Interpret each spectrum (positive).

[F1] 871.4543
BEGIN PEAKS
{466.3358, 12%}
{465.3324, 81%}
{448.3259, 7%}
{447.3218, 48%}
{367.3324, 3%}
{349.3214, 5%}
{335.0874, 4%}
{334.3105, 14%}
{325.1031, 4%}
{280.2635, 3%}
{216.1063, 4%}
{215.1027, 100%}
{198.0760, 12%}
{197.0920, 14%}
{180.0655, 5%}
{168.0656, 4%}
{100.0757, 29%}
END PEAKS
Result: No annotation. RT = 429 s

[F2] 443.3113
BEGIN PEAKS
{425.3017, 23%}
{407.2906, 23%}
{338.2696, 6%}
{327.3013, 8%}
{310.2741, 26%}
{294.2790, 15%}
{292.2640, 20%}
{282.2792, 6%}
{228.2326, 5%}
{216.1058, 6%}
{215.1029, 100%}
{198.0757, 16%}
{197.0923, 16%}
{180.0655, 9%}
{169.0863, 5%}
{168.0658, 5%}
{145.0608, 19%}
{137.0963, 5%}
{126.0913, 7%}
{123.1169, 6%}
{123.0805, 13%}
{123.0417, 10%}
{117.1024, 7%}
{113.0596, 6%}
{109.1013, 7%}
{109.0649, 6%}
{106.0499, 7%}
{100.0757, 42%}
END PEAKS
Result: Likely formula C23H42N2O6 ([M+H]+, ion C23H43N2O6+). Estimated probability 0.90. RT = 434 s

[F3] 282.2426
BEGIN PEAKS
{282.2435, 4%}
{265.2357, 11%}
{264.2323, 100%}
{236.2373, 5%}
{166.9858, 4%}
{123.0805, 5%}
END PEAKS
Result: Ion formula C17H32NO2+; adduct and structure open. Estimated probability 1.00. RT = 437 s

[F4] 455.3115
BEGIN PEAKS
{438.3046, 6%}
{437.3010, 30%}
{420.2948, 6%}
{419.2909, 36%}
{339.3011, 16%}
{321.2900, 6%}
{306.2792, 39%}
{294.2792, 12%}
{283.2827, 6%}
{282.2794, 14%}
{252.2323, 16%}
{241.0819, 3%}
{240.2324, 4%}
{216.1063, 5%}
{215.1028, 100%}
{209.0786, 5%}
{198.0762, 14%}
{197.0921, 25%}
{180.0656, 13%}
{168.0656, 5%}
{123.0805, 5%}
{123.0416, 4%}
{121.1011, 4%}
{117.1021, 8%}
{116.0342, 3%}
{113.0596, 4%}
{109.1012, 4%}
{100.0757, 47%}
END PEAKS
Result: Best ion formula, uncertain: C24H43N2O6+. Estimated probability 0.79. RT = 440 s

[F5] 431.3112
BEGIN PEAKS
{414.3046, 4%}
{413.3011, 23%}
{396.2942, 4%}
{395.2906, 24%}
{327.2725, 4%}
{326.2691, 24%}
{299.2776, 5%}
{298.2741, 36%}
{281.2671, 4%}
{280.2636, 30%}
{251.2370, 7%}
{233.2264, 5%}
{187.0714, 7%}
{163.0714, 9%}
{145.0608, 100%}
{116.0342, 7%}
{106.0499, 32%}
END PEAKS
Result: Likely formula C22H42N2O6 ([M+H]+, ion C22H43N2O6+). Likely class: Carboxylic acids and derivatives. Estimated probability 0.97. RT = 440 s.
Ranked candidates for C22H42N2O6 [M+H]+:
  N-3-hydroxy-13-methyl-hexadecanoyl glycyl-serine, CC(C)CCCCCCCCCCCC(O)CC(=O)NCC(=O)NC(CO)C(=O)O (0.30)
  CCCCCCCCCCCCCCC(O)CC(=O)NCC(=O)NC(CO)C(=O)O (in silico) (0.03)
  CCCC(C)CCCCCCCCCC(O)CC(=O)NCC(=O)NC(CO)C(=O)O (0.03)
  not listed (0.64)

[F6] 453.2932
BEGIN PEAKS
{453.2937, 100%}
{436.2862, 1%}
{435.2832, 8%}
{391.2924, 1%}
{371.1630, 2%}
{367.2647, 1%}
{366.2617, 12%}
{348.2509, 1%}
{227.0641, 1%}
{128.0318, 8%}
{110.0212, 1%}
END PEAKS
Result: Likely formula C22H42N2O6 ([M+Na]+, ion C22H42N2NaO6+). Likely class: Carboxylic acids and derivatives. Estimated probability 0.99. RT = 441 s.
Ranked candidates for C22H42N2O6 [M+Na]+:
  N-3-hydroxy-13-methyl-hexadecanoyl glycyl-serine, CC(C)CCCCCCCCCCCC(O)CC(=O)NCC(=O)NC(CO)C(=O)O (0.25)
  CCCCCCCCCCCCCCC(O)CC(=O)NCC(=O)NC(CO)C(=O)O (in silico) (0.06)
  CCCC(C)CCCCCCCCCC(O)CC(=O)NCC(=O)NC(CO)C(=O)O (0.04)
  not listed (0.65)

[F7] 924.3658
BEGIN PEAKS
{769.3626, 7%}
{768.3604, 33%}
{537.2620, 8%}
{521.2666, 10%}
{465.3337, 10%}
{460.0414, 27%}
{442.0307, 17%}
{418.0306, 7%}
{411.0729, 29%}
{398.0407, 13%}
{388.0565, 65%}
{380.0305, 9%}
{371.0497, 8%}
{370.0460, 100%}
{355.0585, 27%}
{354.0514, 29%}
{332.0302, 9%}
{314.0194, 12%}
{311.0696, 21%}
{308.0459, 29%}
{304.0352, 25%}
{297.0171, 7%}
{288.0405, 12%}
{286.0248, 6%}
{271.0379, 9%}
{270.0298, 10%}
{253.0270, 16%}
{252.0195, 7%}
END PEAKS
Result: Unknown. RT = 442 s

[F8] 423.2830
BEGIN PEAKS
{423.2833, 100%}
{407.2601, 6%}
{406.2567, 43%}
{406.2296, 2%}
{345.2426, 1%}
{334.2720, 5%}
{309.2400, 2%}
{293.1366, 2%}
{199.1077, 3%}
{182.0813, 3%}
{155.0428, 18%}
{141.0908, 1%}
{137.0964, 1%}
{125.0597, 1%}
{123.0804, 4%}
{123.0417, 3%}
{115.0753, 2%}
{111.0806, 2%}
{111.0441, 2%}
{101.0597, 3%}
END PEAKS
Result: Likely formula C21H40N2O5 ([M+Na]+, ion C21H40N2NaO5+). Likely class: Carboxylic acids and derivatives. Estimated probability 0.98. RT = 443 s.
Ranked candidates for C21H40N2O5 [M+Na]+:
  CCCCCCCCCCCCCCC(O)CC(=O)NC(CC(N)=O)C(=O)O (in silico) (0.08)
  not listed (0.92)

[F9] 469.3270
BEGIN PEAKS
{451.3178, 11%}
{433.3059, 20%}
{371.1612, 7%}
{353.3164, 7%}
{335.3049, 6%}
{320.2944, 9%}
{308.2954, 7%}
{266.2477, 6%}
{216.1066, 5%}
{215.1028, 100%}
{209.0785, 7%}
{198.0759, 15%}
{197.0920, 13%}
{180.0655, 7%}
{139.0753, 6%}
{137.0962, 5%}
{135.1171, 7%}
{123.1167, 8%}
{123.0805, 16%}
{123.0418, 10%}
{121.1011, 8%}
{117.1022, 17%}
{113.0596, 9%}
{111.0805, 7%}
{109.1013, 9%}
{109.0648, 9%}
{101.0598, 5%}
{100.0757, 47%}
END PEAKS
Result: Best ion formula, uncertain: C25H45N2O6+. Estimated probability 0.83. RT = 444 s

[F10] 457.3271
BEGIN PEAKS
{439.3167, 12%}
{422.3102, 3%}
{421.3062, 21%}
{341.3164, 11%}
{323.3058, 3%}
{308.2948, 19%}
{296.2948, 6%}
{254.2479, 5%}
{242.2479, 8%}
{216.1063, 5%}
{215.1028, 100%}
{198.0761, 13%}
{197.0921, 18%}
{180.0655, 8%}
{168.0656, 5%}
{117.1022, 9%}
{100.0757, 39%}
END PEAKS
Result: Likely formula C24H44N2O6 ([M+H]+, ion C24H45N2O6+). Estimated probability 0.82. RT = 445 s

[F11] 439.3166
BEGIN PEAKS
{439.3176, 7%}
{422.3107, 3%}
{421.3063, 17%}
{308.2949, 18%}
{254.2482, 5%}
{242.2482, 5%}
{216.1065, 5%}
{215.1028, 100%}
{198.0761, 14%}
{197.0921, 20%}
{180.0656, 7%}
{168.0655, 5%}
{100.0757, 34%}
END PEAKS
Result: Best ion formula, uncertain: C24H43N2O5+. Estimated probability 0.53. RT = 445 s

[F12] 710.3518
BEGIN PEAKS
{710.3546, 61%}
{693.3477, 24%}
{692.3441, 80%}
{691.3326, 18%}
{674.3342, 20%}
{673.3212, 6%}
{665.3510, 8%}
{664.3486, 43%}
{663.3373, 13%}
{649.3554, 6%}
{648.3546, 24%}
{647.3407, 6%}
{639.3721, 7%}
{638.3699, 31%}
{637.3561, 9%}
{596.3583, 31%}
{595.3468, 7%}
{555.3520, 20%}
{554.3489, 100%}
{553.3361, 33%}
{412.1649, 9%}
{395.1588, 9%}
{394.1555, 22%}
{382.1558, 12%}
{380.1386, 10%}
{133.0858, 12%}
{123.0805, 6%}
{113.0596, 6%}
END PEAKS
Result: Level 4: C38H46F3N5O5 | [M+H]+. RT = 449 s

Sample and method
Organism or sample type: Chryseobacterium sp. YR485
Mass spectrometer: Q Exactive
Sample metadata: extract: methanol-water (1:1); method: C18 reverse phase, positive mode, Q Exactive; material: culture supernatant; strain: Chryseobacterium sp. YR485; medium: R2A
Title: Populus trees 153 microbial isolates
